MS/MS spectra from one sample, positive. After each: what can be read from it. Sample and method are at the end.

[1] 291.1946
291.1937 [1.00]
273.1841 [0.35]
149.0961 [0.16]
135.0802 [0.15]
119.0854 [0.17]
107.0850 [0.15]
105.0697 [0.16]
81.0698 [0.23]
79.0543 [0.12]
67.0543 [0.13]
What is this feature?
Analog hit: FA 18:4;O | [M+H]+ | delta -2.0157 | -H2. That gives C18H26O3 ([M+H]+). The link is tentative. It comes off at 3.6 min.
Fragment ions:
- 67.0543 C5H7+
- 79.0543 C6H7+
- 81.0698 C6H9+
- 105.0697 C8H9+ loss of C10H18O3
- 107.0850 C8H11+ loss of C10H16O3
- 119.0854 C9H11+ loss of C9H16O3
- 135.0802 C9H11O+ loss of C9H16O2
- 149.0961 C10H13O+ loss of C8H14O2
- 273.1841 C18H25O2+ loss of H2O
- 291.1937 C18H27O3+ precursor

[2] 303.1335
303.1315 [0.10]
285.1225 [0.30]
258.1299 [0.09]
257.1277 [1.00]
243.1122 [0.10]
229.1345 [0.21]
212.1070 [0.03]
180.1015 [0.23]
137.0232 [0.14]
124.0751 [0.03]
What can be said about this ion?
Likely formula C16H18N2O4 ([M+H]+, ion C16H19N2O4+). It comes off at 3.6 min.
Structure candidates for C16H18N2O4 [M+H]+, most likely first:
- C=CC1=C(C)C(=CC2=C(C)C(CCC(=O)O)C(=O)N2)NC1=O: 17%
- not listed: 83%
Fragment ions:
- 137.0232 C7H5O3+ loss of C9H14N2O
- 180.1015 C10H14NO2+ loss of C6H5NO2
- 243.1122 C14H15N2O2+ loss of C2H4O2
- 257.1277 C15H17N2O2+ loss of CH2O2
- 285.1225 C16H17N2O3+ loss of H2O
- 303.1315 C16H19N2O4+ precursor

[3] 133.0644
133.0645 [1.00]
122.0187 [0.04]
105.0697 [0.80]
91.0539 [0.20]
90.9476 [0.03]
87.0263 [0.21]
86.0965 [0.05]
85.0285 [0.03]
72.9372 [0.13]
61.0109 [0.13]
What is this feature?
Ion formula C9H9O+; adduct and structure open. It comes off at 3.6 min.
Structure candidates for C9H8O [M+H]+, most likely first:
- 1-Indanone, O=C1CCc2ccccc21: 6%
- indan-2-one, O=C1Cc2ccccc2C1: 4%
- cinnamaldehyde, O=CC=Cc1ccccc1: 3%
- not listed: 87%
Fragment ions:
- 91.0539 C7H7+ loss of C2H2O
- 105.0697 C8H9+ loss of CO
- 133.0645 C9H9O+ precursor

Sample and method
Organism or sample type: Mus musculus
Acquired on: Q Exactive
Study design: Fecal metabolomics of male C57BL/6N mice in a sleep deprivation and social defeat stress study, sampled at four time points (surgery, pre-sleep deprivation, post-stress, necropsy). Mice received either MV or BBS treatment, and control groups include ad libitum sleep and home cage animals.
Treatment: BBS (control)
Extract: methanol-water (1:1)
Material: stool
Latitude and longitude as deposited: 42.06 N, 87.67 W
Sleep: sleep deprivation
Method: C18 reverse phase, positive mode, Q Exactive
Time: surgery
Strain: C57BL/6N
Title: ONR Primary - Stool
